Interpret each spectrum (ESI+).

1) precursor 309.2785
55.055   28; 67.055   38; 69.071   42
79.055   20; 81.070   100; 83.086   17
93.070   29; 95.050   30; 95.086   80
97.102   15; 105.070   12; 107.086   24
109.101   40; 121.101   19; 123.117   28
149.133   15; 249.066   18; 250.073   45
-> Fragment formulas: 109.101 C8H13+, 95.086 C7H11+, 95.050 C6H7O+, 81.070 C6H9+, 69.071 C5H9+, 67.055 C5H7+. The ion is C20H37O2+. CE 27.5.

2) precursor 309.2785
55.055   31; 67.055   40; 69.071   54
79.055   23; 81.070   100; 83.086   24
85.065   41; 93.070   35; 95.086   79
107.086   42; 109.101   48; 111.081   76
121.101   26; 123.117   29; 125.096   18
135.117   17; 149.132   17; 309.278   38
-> Main product ions: 111.081 C7H11O+, 95.086 C7H11+, 81.070 C6H9+, 69.071 C5H9+. The ion is C20H37O2+. CE 27.5.

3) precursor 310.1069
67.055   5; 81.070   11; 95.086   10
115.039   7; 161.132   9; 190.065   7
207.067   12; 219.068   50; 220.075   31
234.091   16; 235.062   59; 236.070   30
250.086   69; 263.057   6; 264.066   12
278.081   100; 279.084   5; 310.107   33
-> Fragment formulas: 278.081 C17H12NO3+, 250.086 C16H12NO2+, 236.070 C15H10NO2+, 220.075 C15H10NO+. The ion is C18H16NO4+. CE 27.5.

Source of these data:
Study organism: Clematis chinensis
Mass spectrometer: Q Exactive
Dataset: Reference metabolome of Clematis chinensis, several tissues, redundant spectra removed
